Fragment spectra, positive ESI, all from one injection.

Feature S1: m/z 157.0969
81.045 / 10 = C4H5N2+
83.060 / 4 = C4H7N2+
84.044 / 3 = C4H6NO+
95.060 / 21 = C5H7N2+
109.076 / 14 = C6H9N2+
121.076 / 4 = C7H9N2+
139.050 / 3
139.087 / 65 = C7H11N2O+
140.071 / 3 = C7H10NO2+
157.097 / 100 = C7H13N2O2+ (precursor)
ID: Likely formula C7H12N2O2 ([M+H]+, ion C7H13N2O2+). Estimated probability 0.97. RT 2.6 min.

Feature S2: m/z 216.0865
115.050 / 2
124.076 / 2
134.060 / 4 = C8H8NO+
151.063 / 4
152.071 / 24 = C8H10NO2+
170.081 / 2
180.065 / 73 = C9H10NO3+
198.076 / 43 = C9H12NO4+
198.113 / 6
216.087 / 100 = C9H14NO5+ (precursor)
ID: Likely formula C9H13NO5 ([M+H]+, ion C9H14NO5+). Estimated probability 0.88. RT 2.4 min.
Possible structures for C9H13NO5 [M+H]+ (probability): 2,4,5,6-tetrakis(hydroxymethyl)pyridin-3-ol, OCc1nc(CO)c(CO)c(CO)c1O (13%); OCc1cnc(CO)c(O)c1C(O)CO (in silico) (9%); Cc1ncc(CO)c(C(O)C(O)O)c1O (in silico) (5%); not listed (73%)

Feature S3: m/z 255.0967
72.081 / 4
73.028 / 16 = C3H5O2+
92.080 / 2
115.039 / 3
123.055 / 100 = C6H7N2O+
126.055 / 2
171.014 / 6
199.045 / 2
213.060 / 3
237.086 / 3
ID: [M]+ of C11H15N2O5: Nicotinamide riboside, NC(=O)c1ccc[n+](C2OC(CO)C(O)C2O)c1. Estimated probability 0.91. RT 2.6 min.
Possible structures for C11H15N2O5 [M]+ (probability): Nicotinamide riboside, NC(=O)c1ccc[n+](C2OC(CO)C(O)C2O)c1 (91%); not listed (9%)

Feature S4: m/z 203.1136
60.056 / 3
70.065 / 5 = C4H8N+
100.075 / 8 = C5H10NO+
113.035 / 15 = C4H5N2O2+
116.070 / 3 = C5H10NO2+
144.066 / 20 = C6H10NO3+
158.093 / 10 = C6H12N3O2+
175.119 / 22 = C6H15N4O2+
186.088 / 8 = C7H12N3O3+
203.114 / 100 = C7H15N4O3+ (precursor)
ID: Composition C7H15N4O3+; not identified further. Likely class: Carboxylic acids and derivatives. Estimated probability 1.00. RT 2.5 min.

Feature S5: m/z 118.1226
55.055 / 1
55.935 / 1
58.065 / 1
72.081 / 15 = C4H10N+
72.937 / 2
74.096 / 5 = C4H12N+
90.948 / 1
100.112 / 33 = C6H14N+
101.060 / 2
118.123 / 100 = C6H16NO+ (precursor)
ID: Likely formula C6H15NO ([M+H]+, ion C6H16NO+). Estimated probability 0.95. RT 2.4 min.
Possible structures for C6H15NO [M+H]+ (probability): N,N-Diethylethanolamine, CCN(CC)CCO (36%); 3-(ethylamino)butan-2-ol, CCNC(C)C(C)O (7%); not listed (57%)

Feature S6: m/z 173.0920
70.065 / 16 = C4H8N+
116.071 / 100 = C5H10NO2+
127.087 / 8 = C6H11N2O+
155.081 / 1
173.092 / 30 = C7H13N2O3+ (precursor)
ID: Glycyl-L-proline, NCC(=O)N1CCCC1C(=O)O or a close isomer (C7H12N2O3, [M+H]+). Estimated probability 0.90. RT 2.7 min.
Possible structures for C7H12N2O3 [M+H]+ (probability): Glycyl-L-proline, NCC(=O)N1CCCC1C(=O)O (90%); not listed (10%)

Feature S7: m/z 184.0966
71.049 / 9 = C4H7O+
88.040 / 2 = C3H6NO2+
96.044 / 43 = C5H6NO+
120.080 / 2 = C8H10N+
138.055 / 3 = C7H8NO2+
166.049 / 18
166.061 / 4
166.085 / 3
167.034 / 3
184.096 / 100 = C9H14NO3+ (precursor)
ID: Composition C9H14NO3+; not identified further. Estimated probability 0.99. RT 2.6 min.

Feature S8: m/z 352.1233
166.053 / 55
167.034 / 70 = C8H7O4+
179.034 / 78 = C9H7O4+
196.060 / 81
197.044 / 54
214.071 / 45 = C9H12NO5+
274.092 / 95 = C11H16NO7+
316.103 / 90 = C13H18NO8+
334.112 / 100 = C13H20NO9+
334.150 / 87
ID: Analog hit: N-acetylneuraminate | CC(=O)NC1C(O)CC(O)(C(=O)O)OC1C(O)C(O)CO | [M+H]+ | delta +42.0106 | +C2H2O. That gives C13H21NO10 ([M+H]+). Reads as an acetyl group added. The link is tentative. RT 2.6 min.

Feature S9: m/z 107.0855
65.039 / 6 = C5H5+
78.997 / 3
79.054 / 33 = C6H7+
88.953 / 13
88.990 / 10
91.054 / 69 = C7H7+
95.049 / 6
97.008 / 29
105.070 / 32
107.085 / 100 = C8H11+ (precursor)
ID: Composition C8H11+; not identified further. Estimated probability 1.00. RT 2.6 min.
Possible structures for C8H12O [M+H-H2O]+ (probability): 2,5-dimethylcyclohexa-2,4-dien-1-ol, CC1=CC=C(C)C(O)C1 (7%); 1,5-dimethylcyclohexa-2,4-dien-1-ol, CC1=CC=CC(C)(O)C1 (6%); 1,4-dimethylcyclohexa-2,4-dien-1-ol, CC1=CCC(C)(O)C=C1 (5%); not listed (82%)

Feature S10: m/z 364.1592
182.117 / 5 = C10H16NO2+
190.123 / 3 = C12H16NO+
236.128 / 4 = C13H18NO3+
282.133 / 6 = C14H20NO5+
284.113 / 3 = C13H18NO6+
310.130 / 3
328.139 / 57 = C15H22NO7+
328.176 / 4
346.149 / 28 = C15H24NO8+
364.160 / 100 = C15H26NO9+ (precursor)
ID: Best ion formula, uncertain: C15H26NO9+. Estimated probability 0.64. RT 2.4 min.
Possible structures for C15H25NO9 [M+H]+ (probability): C=CCCCC(=O)NC1C(O)CC(O)(C(=O)O)OC1C(O)C(O)CO (10%); CC(C)C1(C(=O)O)CC(O)C(NC(=O)CC=O)C(C(O)C(O)CO)O1 (5%); CC(=O)NC1C(O)CC(O)(C(C(C)=O)C(C)=O)OC1C(O)C(O)CO (4%); not listed (81%)

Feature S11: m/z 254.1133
124.039 / 4 = C6H6NO2+
146.071 / 34 = C8H8N3+
158.071 / 4
172.087 / 2
176.082 / 1
188.082 / 2
200.082 / 5 = C11H10N3O+
218.093 / 10 = C11H12N3O2+
236.103 / 100 = C11H14N3O3+
254.114 / 67 = C11H16N3O4+ (precursor)
ID: Likely formula C11H15N3O4 ([M+H]+, ion C11H16N3O4+). Estimated probability 0.90. RT 2.4 min.
Possible structures for C11H15N3O4 [M+H]+ (probability): 6-(pyridin-2-yldiazenyl)hex-5-ene-1,2,3,4-tetrol, OCC(O)C(O)C(O)C=CN=Nc1ccccn1 (16%); OCC(O)C(O)C(O)c1cnc(-c2ccc[nH]2)[nH]1 (in silico) (3%); not listed (81%)

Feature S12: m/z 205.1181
55.055 / 4
70.065 / 2
72.081 / 100 = C4H10N+
88.076 / 55 = C4H10NO+
100.021 / 2
127.039 / 2
146.027 / 5
149.023 / 7
160.079 / 2
205.120 / 16 = C8H17N2O4+ (precursor)
ID: Likely formula C8H16N2O4 ([M+H]+, ion C8H17N2O4+). Estimated probability 0.92. RT 2.6 min.

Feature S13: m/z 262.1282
72.081 / 17 = C4H10N+
118.086 / 23 = C5H12NO2+
127.039 / 7 = C6H7O3+
130.086 / 16 = C6H12NO2+
196.097 / 7 = C10H14NO3+
198.113 / 11 = C10H16NO3+
216.123 / 56 = C10H18NO4+
234.133 / 11 = C10H20NO5+
244.118 / 58 = C11H18NO5+
262.128 / 100 = C11H20NO6+ (precursor)
ID: Composition C11H20NO6+; not identified further. Estimated probability 1.00. RT 2.7 min.

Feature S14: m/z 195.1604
70.065 / 19 = C4H8N+
98.024 / 2
112.087 / 29 = C5H10N3+
124.039 / 1
125.035 / 2
136.112 / 19 = C9H14N+
153.029 / 1
168.962 / 1
178.134 / 6 = C10H16N3+
195.160 / 100 = C10H19N4+ (precursor)
ID: Likely formula C10H18N4 ([M+H]+, ion C10H19N4+). Estimated probability 0.74. RT 2.6 min.

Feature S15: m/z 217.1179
109.076 / 29 = C6H9N2+
121.076 / 2
139.087 / 3
154.086 / 2
163.087 / 2
181.060 / 6
181.097 / 11 = C9H13N2O2+
199.071 / 11
199.108 / 100 = C9H15N2O3+
217.118 / 94 = C9H17N2O4+ (precursor)
ID: Likely formula C9H16N2O4 ([M+H]+, ion C9H17N2O4+). Estimated probability 0.85. RT 2.5 min.

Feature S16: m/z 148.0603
55.055 / 37 = C4H7+
58.065 / 32 = C3H8N+
73.065 / 45 = C4H9O+
76.076 / 100 = C3H10NO+
84.044 / 50 = C4H6NO+
88.039 / 21 = C3H6NO2+
102.055 / 20 = C4H8NO2+
106.050 / 48 = C3H8NO3+
130.029 / 22
130.050 / 24 = C5H8NO3+
ID: Composition C5H10NO4+; not identified further. May be an in-source fragment. Estimated probability 1.00. RT 2.5 min.

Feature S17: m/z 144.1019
70.065 / 2
82.065 / 2
84.081 / 18 = C5H10N+
98.060 / 13 = C5H8NO+
98.096 / 83 = C6H12N+
115.970 / 1
116.071 / 3
116.972 / 3
126.055 / 1
144.102 / 100 = C7H14NO2+ (precursor)
ID: Composition C7H14NO2+; not identified further. Estimated probability 1.00. RT 2.5 min.

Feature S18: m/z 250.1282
100.075 / 5
101.059 / 6
118.086 / 5 = C5H12NO2+
160.097 / 4
186.113 / 4 = C9H16NO3+
196.097 / 14 = C10H14NO3+
204.123 / 5
214.107 / 19 = C10H16NO4+
232.118 / 100 = C10H18NO5+
250.129 / 69 = C10H20NO6+ (precursor)
ID: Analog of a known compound (CC(CO)NC(C=O)C(O)C(O)C(O)CO); mass difference +12.0000, +C. Ion C10H20NO6+, neutral C10H19NO6. Treat the relationship as a lead only. RT 2.7 min.

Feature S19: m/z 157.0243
61.040 / 3
68.013 / 6 = C3H2NO+
83.049 / 1
86.024 / 5 = C3H4NO2+
111.019 / 13 = C4H3N2O2+
111.055 / 1
116.966 / 1
139.039 / 1
139.087 / 1
157.024 / 100 = C5H5N2O4+ (precursor)
ID: Likely formula C5H4N2O4 ([M+H]+, ion C5H5N2O4+). Estimated probability 1.00. RT 2.5 min.
Possible structures for C5H4N2O4 [M+H]+ (probability): Orotic acid, O=C(O)c1cc(O)nc(O)n1 (36%); 5-hydroxy-6-oxo-1H-pyrimidine-2-carboxylic acid, O=C(O)c1ncc(O)c(=O)[nH]1 (7%); 4,6-dioxo-1H-pyrimidine-2-carboxylic acid, O=C1CC(=O)NC(C(=O)O)=N1 (in silico) (3%); not listed (54%)

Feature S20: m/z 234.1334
72.081 / 8 = C4H10N+
81.034 / 9 = C5H5O+
101.060 / 6 = C5H9O2+
112.076 / 10 = C6H10NO+
116.070 / 6 = C5H10NO2+
190.107 / 37 = C8H16NO4+
198.112 / 6 = C10H16NO3+
216.087 / 6
216.123 / 100 = C10H18NO4+
234.133 / 100 = C10H20NO5+ (precursor)
ID: Composition C10H20NO5+; not identified further. Estimated probability 1.00. RT 2.7 min.

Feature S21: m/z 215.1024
84.960 / 2
86.060 / 1 = C4H8NO+
111.055 / 1 = C5H7N2O+
169.097 / 21 = C8H13N2O2+
179.082 / 1 = C9H11N2O2+
187.002 / 2
187.144 / 6
197.092 / 5 = C9H13N2O3+
205.013 / 1
215.103 / 100 = C9H15N2O4+ (precursor)
ID: Likely formula C9H14N2O4 ([M+H]+, ion C9H15N2O4+). Estimated probability 0.76. RT 2.7 min.

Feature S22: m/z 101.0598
53.039 / 2
55.055 / 100 = C4H7+
57.034 / 2
57.070 / 3
59.049 / 29 = C3H7O+
69.034 / 4
73.065 / 36 = C4H9O+
83.049 / 12 = C5H7O+
83.086 / 53
101.060 / 32 = C5H9O2+ (precursor)
ID: Composition C5H9O2+; not identified further. May be an in-source fragment. Estimated probability 1.00. RT 2.7 min.

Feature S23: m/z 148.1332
55.055 / 8 = C4H7+
58.065 / 7 = C3H8N+
73.065 / 11 = C4H9O+
76.076 / 25 = C3H10NO+
84.044 / 4
84.081 / 1 = C5H10N+
102.055 / 2
130.050 / 2
130.123 / 3 = C7H16NO+
148.133 / 100 = C7H18NO2+ (precursor)
ID: Likely formula C7H17NO2 ([M+H]+, ion C7H18NO2+). Estimated probability 1.00. RT 2.4 min.
Possible structures for C7H17NO2 [M+H]+ (probability): 4-(3-hydroxypropylamino)butan-1-ol, OCCCCNCCCO (32%); 3-(3-hydroxypropylamino)butan-1-ol, CC(CCO)NCCCO (3%); not listed (65%)

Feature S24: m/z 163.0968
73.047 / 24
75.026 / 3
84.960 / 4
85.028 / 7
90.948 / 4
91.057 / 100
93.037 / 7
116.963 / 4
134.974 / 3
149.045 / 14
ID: Unassigned. RT 2.5 min.

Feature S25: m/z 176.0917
55.055 / 15 = C4H7+
76.039 / 17 = C2H6NO2+
83.049 / 8 = C5H7O+
84.081 / 21 = C5H10N+
101.060 / 70 = C5H9O2+
112.076 / 100 = C6H10NO+
130.086 / 70 = C6H12NO2+
140.071 / 17 = C7H10NO2+
158.081 / 19 = C7H12NO3+
176.092 / 52 = C7H14NO4+ (precursor)
ID: Likely formula C7H13NO4 ([M+H]+, ion C7H14NO4+). Estimated probability 0.95. RT 2.7 min.

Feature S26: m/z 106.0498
55.935 / 8
60.045 / 100 = C2H6NO+
64.927 / 2
69.983 / 2
70.029 / 2
87.993 / 7
88.039 / 20 = C3H6NO2+
88.075 / 2
91.054 / 3
106.050 / 7 = C3H8NO3+ (precursor)
ID: Likely formula C3H7NO3 ([M+H]+, ion C3H8NO3+). Likely class: Carboxylic acids and derivatives. Estimated probability 0.97. RT 2.5 min.
Possible structures for C3H7NO3 [M+H]+ (probability): SERINE, NC(CO)C(=O)O (41%); not listed (59%)

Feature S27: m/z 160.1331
55.055 / 4 = C4H7+
59.049 / 1
60.081 / 17 = C3H10N+
83.049 / 2 = C5H7O+
101.060 / 23 = C5H9O2+
160.133 / 100 = C8H18NO2+ (precursor)
ID: Composition C8H18NO2+; not identified further. Estimated probability 1.00. RT 2.6 min.

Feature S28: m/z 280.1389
100.076 / 8 = C5H10NO+
101.060 / 4
118.086 / 8 = C5H12NO2+
130.086 / 6 = C6H12NO2+
196.097 / 4 = C10H14NO3+
216.123 / 5 = C10H18NO4+
234.133 / 14
244.118 / 11 = C11H18NO5+
262.128 / 54 = C11H20NO6+
280.139 / 100 = C11H22NO7+ (precursor)
ID: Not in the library, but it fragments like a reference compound (CC(CO)NC(C=O)C(O)C(O)C(O)CO) offset by +42.0106 = +C2H2O. That gives C11H21NO7 ([M+H]+). The scaffold is a hypothesis. RT 2.7 min.

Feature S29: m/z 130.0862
70.065 / 100 = C4H8N+
84.044 / 5 = C4H6NO+
84.081 / 6 = C5H10N+
130.086 / 55 = C6H12NO2+ (precursor)
ID: Composition C6H12NO2+; not identified further. Estimated probability 1.00. RT 2.5 min.
Possible structures for C6H11NO2 [M+H]+ (probability): O=C(O)CC1CCCN1 (11%); not listed (89%)

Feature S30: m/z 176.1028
73.040 / 3 = C2H5N2O+
98.060 / 7 = C5H8NO+
116.071 / 4 = C5H10NO2+
116.082 / 11 = C4H10N3O+
117.055 / 3 = C5H9O3+
130.123 / 6
134.081 / 11 = C5H12NO3+
158.093 / 4 = C6H12N3O2+
159.076 / 4 = C6H11N2O3+
176.103 / 100 = C6H14N3O3+ (precursor)
ID: Likely formula C6H13N3O3 ([M+H]+, ion C6H14N3O3+). Estimated probability 0.99. RT 2.6 min.
Possible structures for C6H13N3O3 [M+H]+ (probability): N=C(N)NCCC(O)CC(=O)O (in silico) (15%); not listed (85%)

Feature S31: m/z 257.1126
57.070 / 6 = C4H9+
71.086 / 6 = C5H11+
85.101 / 2 = C6H13+
89.060 / 3 = C4H9O2+
95.060 / 2 = C5H7N2+
141.066 / 11 = C6H9N2O2+
167.118 / 8 = C9H15N2O+
211.108 / 2 = C10H15N2O3+
239.102 / 3 = C11H15N2O4+
257.113 / 100 = C11H17N2O5+ (precursor)
ID: Likely formula C11H16N2O5 ([M+H]+, ion C11H17N2O5+). Estimated probability 0.73. RT 2.6 min.

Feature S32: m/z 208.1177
60.045 / 29 = C2H6NO+
70.065 / 21 = C4H8N+
112.076 / 20 = C6H10NO+
113.060 / 23 = C6H9O2+
116.071 / 23 = C5H10NO2+
130.086 / 23 = C6H12NO2+
162.112 / 34 = C7H16NO3+
172.097 / 15 = C8H14NO3+
190.107 / 82 = C8H16NO4+
208.118 / 100 = C8H18NO5+ (precursor)
ID: Likely formula C8H17NO5 ([M+H]+, ion C8H18NO5+). Estimated probability 0.94. RT 2.4 min.

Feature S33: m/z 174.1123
70.065 / 11 = C4H8N+
82.065 / 1
110.096 / 7 = C7H12N+
114.055 / 5 = C5H8NO2+
128.071 / 14 = C6H10NO2+
128.107 / 60 = C7H14NO+
138.092 / 1
156.067 / 1
156.102 / 35 = C8H14NO2+
174.113 / 100 = C8H16NO3+ (precursor)
ID: Likely formula C8H15NO3 ([M+H]+, ion C8H16NO3+). Likely class: Carboxylic acids and derivatives. Estimated probability 0.91. RT 2.6 min.

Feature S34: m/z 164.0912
55.935 / 16
74.060 / 90 = C3H8NO+
91.057 / 24
92.057 / 14
100.076 / 12 = C5H10NO+
118.086 / 38 = C5H12NO2+
123.945 / 11
136.097 / 36 = C5H14NO3+
146.081 / 100 = C6H12NO3+
164.092 / 45 = C6H14NO4+ (precursor)
ID: Likely formula C6H13NO4 ([M+H]+, ion C6H14NO4+). Estimated probability 0.94. RT 2.6 min.
Possible structures for C6H13NO4 [M+H]+ (probability): N-(2,3-dihydroxypropyl)-N-(2-hydroxyethyl)formamide, O=CN(CCO)CC(O)CO (28%); not listed (72%)

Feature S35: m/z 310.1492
68.886 / 2
112.076 / 5 = C6H10NO+
130.086 / 39 = C6H12NO2+
154.086 / 11 = C8H12NO2+
172.097 / 12 = C8H14NO3+
196.097 / 25 = C10H14NO3+
256.118 / 5 = C12H18NO5+
274.128 / 12 = C12H20NO6+
292.139 / 100 = C12H22NO7+
310.150 / 63 = C12H24NO8+ (precursor)
ID: Likely formula C12H23NO8 ([M+H]+, ion C12H24NO8+). Estimated probability 0.96. RT 2.6 min.
Possible structures for C12H23NO8 [M+H]+ (probability): OCC1NCCC(O)C1OC1OC(CO)C(O)C(O)C1O (10%); OCC1NC(CCC2OC(O)C(O)C(O)C2O)C(O)C1O (4%); not listed (86%)

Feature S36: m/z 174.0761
68.050 / 4 = C4H6N+
70.065 / 5 = C4H8N+
71.049 / 1
114.055 / 100 = C5H8NO2+
128.071 / 34 = C6H10NO2+
128.107 / 3
130.979 / 1
148.989 / 1
156.101 / 1
174.076 / 44 = C7H12NO4+ (precursor)
ID: Likely formula C7H11NO4 ([M+H]+, ion C7H12NO4+). Estimated probability 0.94. RT 2.4 min.

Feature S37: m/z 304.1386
97.029 / 2 = C5H5O2+
160.097 / 4 = C7H14NO3+
198.112 / 33 = C10H16NO3+
208.886 / 3
216.122 / 3 = C10H18NO4+
268.118 / 5 = C13H18NO5+
281.752 / 3
286.128 / 49 = C13H20NO6+
286.161 / 3
304.139 / 100 = C13H22NO7+ (precursor)
ID: Best ion formula, uncertain: C13H22NO7+. Estimated probability 0.83. RT 2.5 min.

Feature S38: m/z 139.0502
68.050 / 1 = C4H6N+
93.045 / 6 = C5H5N2+
95.060 / 11 = C5H7N2+
97.040 / 1 = C4H5N2O+
121.040 / 56 = C6H5N2O+
139.050 / 100 = C6H7N2O2+ (precursor)
ID: [M+H]+ of Urocanic acid (C6H6N2O2); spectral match. O=C(O)C=Cc1c[nH]cn1. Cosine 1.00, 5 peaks. RT 2.7 min.

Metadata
Sample origin: Homo sapiens
Method: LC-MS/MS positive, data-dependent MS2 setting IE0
Extract: wet
Treatment: vegan diet
Material: stool
Title: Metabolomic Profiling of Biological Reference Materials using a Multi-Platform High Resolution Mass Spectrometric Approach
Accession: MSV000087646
